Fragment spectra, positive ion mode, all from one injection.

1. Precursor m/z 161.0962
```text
pic 55.055 / 2.0
pic 69.034 / 3.1 C4H5O+ (C7H8 lost)
pic 78.950 / 3.3
pic 79.055 / 3.4 C6H7+ (C5H6O lost)
pic 91.055 / 10.4 C7H7+ (C4H6O lost)
pic 93.070 / 3.1 C7H9+ (C4H4O lost)
pic 103.055 / 2.0
pic 105.070 / 48.5 C8H9+ (C3H4O lost)
pic 107.049 / 1.5
pic 114.971 / 1.9
pic 115.054 / 2.8 C9H7+ (C2H6O lost)
pic 117.070 / 4.6 C9H9+ (C2H4O lost)
pic 119.049 / 1.7
pic 119.086 / 17.5 C9H11+ (C2H2O lost)
pic 121.065 / 5.6 C8H9O+ (C3H4 lost)
pic 128.062 / 7.6 C10H8+•
pic 131.049 / 2.6 C9H7O+ (C2H6 lost)
pic 131.086 / 5.6 C10H11+ (CH2O lost)
pic 133.065 / 13.0 C9H9O+ (C2H4 lost)
pic 133.101 / 40.9 C10H13+ (CO lost)
pic 137.987 / 7.2
pic 143.049 / 1.7
pic 143.086 / 11.1 C11H11+ (H2O lost)
pic 145.065 / 1.4
pic 146.073 / 54.5 C10H10O+•
pic 161.096 / 100.0 C11H13O+ precursor
```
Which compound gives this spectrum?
Ion formula C11H13O+; adduct and structure open. Retention 5.8 min.

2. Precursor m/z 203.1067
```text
pic 69.034 / 3.9
pic 91.055 / 7.4 C7H7+
pic 93.070 / 3.4
pic 105.070 / 13.7 C8H9+ (C5H6O2 lost)
pic 107.086 / 2.7
pic 117.070 / 5.1 C9H9+ (C4H6O2 lost)
pic 119.086 / 15.0 C9H11+ (C4H4O2 lost)
pic 121.065 / 2.8
pic 128.062 / 3.4
pic 129.070 / 9.9 C10H9+ (C3H6O2 lost)
pic 131.049 / 2.6
pic 131.086 / 8.8 C10H11+ (C3H4O2 lost)
pic 133.065 / 5.1 C9H9O+ (C4H6O lost)
pic 133.101 / 17.0 C10H13+ (C3H2O2 lost)
pic 142.078 / 7.1
pic 143.086 / 17.5 C11H11+ (C2H4O2 lost)
pic 145.101 / 3.1
pic 146.073 / 14.2 C10H10O+•
pic 147.044 / 2.9
pic 147.081 / 9.4 C10H11O+ (C3H4O lost)
pic 147.117 / 7.9 C11H15+ (C2O2 lost)
pic 157.064 / 4.0
pic 157.101 / 22.4 C12H13+ (CH2O2 lost)
pic 159.080 / 3.9
pic 159.117 / 8.0 C12H15+ (CO2 lost)
pic 161.060 / 7.1 C10H9O2+ (C3H6 lost)
pic 161.096 / 100.0 C11H13O+ (C2H2O lost)
pic 161.130 / 3.5
pic 175.075 / 12.8 C11H11O2+ (C2H4 lost)
pic 175.112 / 18.3 C12H15O+ (CO lost)
pic 175.148 / 2.9
pic 185.060 / 3.4
pic 185.096 / 7.0 C13H13O+ (H2O lost)
pic 185.132 / 4.8
pic 188.083 / 4.0
pic 203.106 / 51.3 C13H15O2+ precursor
```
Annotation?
Ion formula C13H15O2+; adduct and structure open. Retention 5.8 min.

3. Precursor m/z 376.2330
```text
pic 57.070 / 3.1
pic 74.097 / 23.3
pic 87.044 / 3.4
pic 89.060 / 57.8 C4H9O2+
pic 91.055 / 5.2 C7H7+
pic 93.070 / 18.8 C7H9+
pic 95.049 / 3.7
pic 103.054 / 2.8
pic 107.071 / 2.2
pic 119.049 / 2.3
pic 119.086 / 2.3
pic 121.065 / 100.0 C8H9O+
pic 133.086 / 21.3 C6H13O3+
pic 147.081 / 8.1 C10H11O+
pic 149.095 / 2.6
pic 161.095 / 2.1
pic 165.091 / 32.3 C10H13O2+
pic 177.112 / 3.9
pic 180.065 / 4.1
pic 209.116 / 5.8
pic 218.211 / 4.8 C12H28NO2+
pic 274.126 / 4.8
pic 359.205 / 2.4
```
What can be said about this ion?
Ion formula C18H34NO7+; adduct and structure open. Class: Phenol ethers. Retention 5.8 min.

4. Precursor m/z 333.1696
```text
pic 95.086 / 34.4 C7H11+
pic 105.070 / 33.7 C8H9+
pic 107.086 / 38.8 C8H11+
pic 109.065 / 33.4 C7H9O+
pic 145.101 / 34.7 C11H13+
pic 157.101 / 66.2 C12H13+
pic 159.117 / 40.8 C12H15+
pic 161.097 / 37.4 C11H13O+
pic 171.081 / 48.0 C12H11O+
pic 171.117 / 53.8 C13H15+
pic 173.096 / 39.7 C12H13O+
pic 185.096 / 64.7 C13H13O+
pic 185.133 / 42.2 C14H17+
pic 187.111 / 34.4 C13H15O+
pic 199.077 / 38.1 C13H11O2+
pic 199.112 / 57.2 C14H15O+
pic 201.091 / 34.7 C13H13O2+
pic 203.106 / 34.4
pic 213.091 / 61.7 C14H13O2+
pic 213.127 / 52.1 C15H17O+
pic 227.107 / 63.3 C15H15O2+
pic 227.143 / 56.0 C16H19O+
pic 231.102 / 37.9 C14H15O3+
pic 231.138 / 33.2 C15H19O2+
pic 241.122 / 46.9
pic 245.118 / 43.3 C15H17O3+ (C4H8O2 lost)
pic 255.102 / 38.3 C16H15O3+ (C3H10O2 lost)
pic 255.138 / 52.7 C17H19O2+ (C2H6O3 lost)
pic 259.133 / 34.9 C16H19O3+ (C3H6O2 lost)
pic 269.153 / 51.0
pic 273.113 / 52.1 C16H17O4+ (C3H8O lost)
pic 273.149 / 56.0 C17H21O3+ (C2H4O2 lost)
pic 287.128 / 35.2
pic 287.164 / 51.0
pic 315.158 / 51.9
pic 333.170 / 100.0 C19H25O5+ precursor
```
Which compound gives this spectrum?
Ion formula C19H25O5+; adduct and structure open. Retention 5.9 min.

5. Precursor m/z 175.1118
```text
pic 55.018 / 0.6 C3H3O+
pic 69.034 / 0.7 C4H5O+
pic 91.055 / 5.3 C7H7+ (C5H8O lost)
pic 105.070 / 5.5 C8H9+ (C4H6O lost)
pic 107.086 / 0.6 C8H11+ (C4H4O lost)
pic 115.054 / 0.6 C9H7+ (C3H8O lost)
pic 117.070 / 1.0 C9H9+ (C3H6O lost)
pic 119.050 / 1.1 C8H7O+ (C4H8 lost)
pic 119.086 / 11.7 C9H11+ (C3H4O lost)
pic 129.070 / 3.7 C10H9+ (C2H6O lost)
pic 131.086 / 3.3 C10H11+ (C2H4O lost)
pic 132.046 / 0.6
pic 132.057 / 0.5
pic 133.065 / 2.2 C9H9O+ (C3H6 lost)
pic 133.101 / 5.5 C10H13+ (C2H2O lost)
pic 142.078 / 1.8 C11H10+•
pic 145.064 / 0.8 C10H9O+ (C2H6 lost)
pic 146.074 / 0.6
pic 147.044 / 1.1
pic 147.056 / 0.9
pic 147.081 / 8.3 C10H11O+ (C2H4 lost)
pic 147.117 / 4.7 C11H15+ (CO lost)
pic 157.065 / 1.0
pic 157.102 / 3.2 C12H13+ (H2O lost)
pic 159.081 / 0.7 C11H11O+ (CH4 lost)
pic 160.088 / 6.3 C11H12O+•
pic 175.112 / 100.0 C12H15O+ precursor
```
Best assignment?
Ion formula C12H15O+; adduct and structure open. Co-elutes with scan 2, which gives this ion as a fragment: possibly formed in the source. Retention 5.9 min.

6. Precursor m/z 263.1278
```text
pic 83.050 / 8.7 C5H7O+
pic 105.070 / 12.2 C8H9+
pic 107.086 / 10.5 C8H11+
pic 109.029 / 100.0 C6H5O2+
pic 119.086 / 16.0 C9H11+
pic 121.065 / 10.1 C8H9O+
pic 131.085 / 11.3 C10H11+
pic 133.101 / 14.6 C10H13+
pic 135.080 / 9.5 C9H11O+
pic 143.086 / 17.9 C11H11+
pic 145.101 / 14.3 C11H13+
pic 147.081 / 12.4 C10H11O+
pic 147.117 / 11.4 C11H15+
pic 157.101 / 23.3 C12H13+
pic 159.081 / 9.4 C11H11O+
pic 159.117 / 9.6 C12H15+
pic 161.060 / 9.2 C10H9O2+
pic 161.096 / 19.6 C11H13O+
pic 171.117 / 13.5 C13H15+ (C2H4O4 lost)
pic 175.076 / 18.3 C11H11O2+ (C4H8O2 lost)
pic 175.112 / 28.9 C12H15O+ (C3H4O3 lost)
pic 185.096 / 12.9 C13H13O+ (C2H6O3 lost)
pic 189.055 / 8.4 C11H9O3+ (C4H10O lost)
pic 189.091 / 22.1 C12H13O2+ (C3H6O2 lost)
pic 189.127 / 18.0 C13H17O+ (C2H2O3 lost)
pic 199.112 / 8.8 C14H15O+ (CH2O2 + H2O lost)
pic 203.070 / 22.5 C12H11O3+ (C3H8O lost)
pic 203.107 / 42.8 C13H15O2+ (C2H4O2 lost)
pic 203.141 / 9.3
pic 217.085 / 10.8
pic 217.122 / 33.3
pic 231.063 / 8.6
pic 231.102 / 9.5 C14H15O3+ (CH4O lost)
pic 245.116 / 15.2
pic 245.154 / 9.3
pic 263.128 / 54.7 C15H19O4+ precursor
```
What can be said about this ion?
Ion formula C15H19O4+; adduct and structure open. Retention 5.9 min.

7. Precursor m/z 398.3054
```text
pic 57.071 / 3.5 C4H9+
pic 67.055 / 2.8 C5H7+
pic 69.034 / 1.6 C4H5O+
pic 70.066 / 2.8 C4H8N+
pic 74.097 / 29.9 C4H12N+
pic 79.055 / 3.6 C6H7+
pic 81.070 / 3.6 C6H9+
pic 91.055 / 3.9 C7H7+
pic 93.070 / 4.6 C7H9+
pic 95.086 / 2.3 C7H11+
pic 105.070 / 9.3 C8H9+
pic 107.086 / 3.9 C8H11+
pic 108.081 / 2.4 C7H10N+
pic 119.086 / 5.8 C9H11+
pic 121.101 / 1.7 C9H13+
pic 122.097 / 1.8 C8H12N+
pic 131.086 / 2.7 C10H11+
pic 133.101 / 5.3 C10H13+
pic 135.081 / 1.5 C9H11O+
pic 145.101 / 4.6 C11H13+
pic 146.097 / 2.2 C10H12N+
pic 147.117 / 4.8 C11H15+
pic 148.113 / 1.6 C10H14N+
pic 150.128 / 3.4 C10H16N+
pic 157.101 / 1.6 C12H13+
pic 159.117 / 1.9 C12H15+
pic 161.120 / 2.1
pic 162.128 / 16.4 C11H16N+
pic 164.143 / 1.7 C11H18N+
pic 173.133 / 1.5 C13H17+
pic 190.159 / 1.8 C13H20N+
pic 220.169 / 1.5
pic 250.180 / 4.5 C15H24NO2+
pic 362.284 / 3.9
pic 380.294 / 8.5
pic 398.305 / 100.0 C26H40NO2+ precursor
```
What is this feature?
Ion formula C26H40NO2+; adduct and structure open. Retention 6.0 min.

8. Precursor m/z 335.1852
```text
pic 81.071 / 25.0 C6H9+
pic 83.050 / 14.2 C5H7O+
pic 105.070 / 21.7 C8H9+
pic 107.050 / 18.0 C7H7O+
pic 107.086 / 24.7 C8H11+
pic 109.065 / 27.8 C7H9O+
pic 119.049 / 15.7 C8H7O+
pic 119.086 / 59.3 C9H11+
pic 121.065 / 58.7 C8H9O+
pic 131.086 / 16.0 C10H11+
pic 133.102 / 14.0 C10H13+
pic 135.080 / 14.7 C9H11O+
pic 145.101 / 18.4 C11H13+
pic 147.081 / 19.7 C10H11O+
pic 149.096 / 16.4 C10H13O+
pic 151.076 / 17.3 C9H11O2+
pic 157.101 / 18.4 C12H13+
pic 159.081 / 22.9 C11H11O+
pic 159.117 / 25.2 C12H15+
pic 161.096 / 15.0 C11H13O+
pic 167.071 / 39.8 C9H11O3+
pic 171.117 / 17.7 C13H15+
pic 173.096 / 26.8 C12H13O+
pic 175.112 / 16.2 C12H15O+
pic 183.117 / 14.3 C14H15+
pic 187.112 / 24.1 C13H15O+
pic 201.092 / 18.0 C13H13O2+
pic 201.127 / 18.1
pic 215.107 / 21.3 C14H15O2+
pic 229.122 / 24.4 C15H17O2+
pic 243.138 / 14.6
pic 257.117 / 15.7
pic 271.132 / 16.1
pic 275.128 / 13.9 C16H19O4+ (C3H8O lost)
pic 289.143 / 14.1 C17H21O4+ (C2H6O lost)
pic 335.185 / 100.0 C19H27O5+ precursor
```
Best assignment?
Ion formula C19H27O5+; adduct and structure open. Retention 6.0 min.

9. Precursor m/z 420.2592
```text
pic 57.071 / 5.4 C4H9+
pic 71.086 / 4.2 C5H11+
pic 74.097 / 37.8
pic 81.071 / 2.3
pic 87.044 / 4.6 C4H7O2+
pic 89.060 / 61.0 C4H9O2+
pic 91.055 / 5.1 C7H7+
pic 93.070 / 17.4 C7H9+
pic 95.049 / 2.9
pic 103.054 / 2.1
pic 119.050 / 3.2
pic 119.085 / 2.1
pic 121.065 / 100.0 C8H9O+
pic 129.070 / 2.9
pic 133.086 / 25.7 C6H13O3+
pic 135.081 / 2.4
pic 147.080 / 6.3 C10H11O+
pic 149.024 / 2.4
pic 149.096 / 2.0
pic 157.101 / 3.1
pic 165.091 / 31.8 C10H13O2+
pic 177.112 / 5.0 C8H17O4+
pic 209.116 / 6.3
pic 218.032 / 4.8
pic 388.207 / 5.5
```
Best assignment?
Ion formula C20H38NO8+; adduct and structure open. Class: Phenol ethers. Retention 6.0 min.

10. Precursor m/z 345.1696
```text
pic 105.070 / 22.6 C8H9+
pic 119.086 / 23.7 C9H11+
pic 131.086 / 17.8 C10H11+
pic 157.101 / 32.3 C12H13+
pic 159.080 / 24.0 C11H11O+
pic 169.101 / 24.6 C13H13+
pic 173.096 / 24.5 C12H13O+
pic 175.075 / 21.8 C11H11O2+
pic 183.118 / 26.7 C14H15+
pic 185.096 / 22.6 C13H13O+
pic 195.117 / 19.0 C15H15+
pic 197.097 / 24.5 C14H13O+
pic 197.133 / 21.4 C15H17+
pic 199.112 / 23.3 C14H15O+
pic 201.091 / 17.5 C13H13O2+
pic 211.112 / 30.8 C15H15O+
pic 211.147 / 21.8
pic 218.003 / 20.6
pic 225.092 / 23.6 C15H13O2+
pic 225.127 / 27.7 C16H17O+
pic 227.107 / 18.0 C15H15O2+
pic 229.122 / 19.3 C15H17O2+
pic 239.107 / 27.6 C16H15O2+
pic 239.144 / 29.4 C17H19O+
pic 253.122 / 29.7 C17H17O2+ (C3H8O3 lost)
pic 253.158 / 19.2
pic 257.117 / 29.6 C16H17O3+ (C4H8O2 lost)
pic 257.153 / 22.8
pic 267.138 / 26.0 C18H19O2+ (C2H6O3 lost)
pic 281.153 / 21.8
pic 281.190 / 29.7
pic 285.113 / 25.2 C17H17O4+ (C3H8O lost)
pic 285.149 / 49.9 C18H21O3+ (C2H4O2 lost)
pic 299.164 / 35.0 C19H23O3+ (CH2O2 lost)
pic 327.160 / 55.1 C20H23O4+ (H2O lost)
pic 345.170 / 100.0 C20H25O5+ precursor
```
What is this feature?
Ion formula C20H25O5+; adduct and structure open. Retention 6.0 min.

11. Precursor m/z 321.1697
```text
pic 97.065 / 42.4 C6H9O+
pic 105.070 / 41.5 C8H9+
pic 107.086 / 49.8 C8H11+
pic 119.086 / 56.1 C9H11+
pic 123.081 / 49.6 C8H11O+
pic 131.086 / 52.0 C10H11+
pic 133.101 / 40.3 C10H13+
pic 145.101 / 69.8 C11H13+
pic 150.055 / 48.6
pic 157.101 / 50.2 C12H13+
pic 159.080 / 66.8 C11H11O+
pic 159.117 / 68.6 C12H15+
pic 161.096 / 47.3 C11H13O+
pic 169.101 / 42.2 C13H13+
pic 171.117 / 43.2 C13H15+
pic 173.096 / 100.0 C12H13O+
pic 173.132 / 46.9 C13H17+
pic 175.112 / 43.3 C12H15O+
pic 183.117 / 44.1 C14H15+
pic 187.112 / 90.2 C13H15O+
pic 201.091 / 86.4 C13H13O2+
pic 201.127 / 72.3
pic 215.107 / 90.6 C14H15O2+
pic 215.143 / 48.5 C15H19O+
pic 229.086 / 46.9
pic 229.123 / 65.0 C15H17O2+ (C3H8O3 lost)
pic 233.117 / 48.9 C14H17O3+ (C4H8O2 lost)
pic 243.103 / 68.8 C15H15O3+ (C3H10O2 lost)
pic 243.136 / 49.2
pic 257.154 / 61.8 C17H21O2+ (CH2O2 + H2O lost)
pic 261.113 / 58.4 C15H17O4+ (C3H8O lost)
pic 275.129 / 41.4 C16H19O4+ (C2H6O lost)
pic 275.165 / 61.8 C17H23O3+ (CH2O2 lost)
pic 289.150 / 46.1
pic 303.123 / 42.2
pic 321.171 / 75.3 C18H25O5+ precursor
```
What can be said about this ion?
Ion formula C18H25O5+; adduct and structure open. Retention 6.0 min.

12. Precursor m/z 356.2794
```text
pic 57.071 / 4.0 C4H9+
pic 58.066 / 100.0 C3H8N+
pic 67.055 / 2.0
pic 74.097 / 26.1 C4H12N+
pic 81.071 / 13.5 C6H9+
pic 84.081 / 9.0 C5H10N+
pic 123.117 / 21.0 C9H15+
pic 140.143 / 9.4 C9H18N+
pic 321.133 / 2.0
pic 356.280 / 36.1 C20H38NO4+ precursor
```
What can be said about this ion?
Ion C20H38NO4+, likely [M+H]+ of C20H37NO4; structure open. Class: Fatty Acyls. Retention 6.1 min.
Structure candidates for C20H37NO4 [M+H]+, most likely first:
COC(=O)CCCCCCCCC(=O)OC1CC(C)(C)NC(C)(C)C1 (in silico), p=11%
CCC(C)(CC(C)(C)C(=O)OC)C(=O)OC1CC(C)(C)NC(C)(C)C1, p=3%
not listed, p=86%

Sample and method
Source given for the study: environmental samples
Instrument: Q Exactive HF
Preparation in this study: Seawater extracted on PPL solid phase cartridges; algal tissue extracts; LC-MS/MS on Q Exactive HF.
Run details: extract: PPL solid phase extraction; water position: Mid_water; material: seawater dissolved organic matter; setting: kelp forest site 1
Project: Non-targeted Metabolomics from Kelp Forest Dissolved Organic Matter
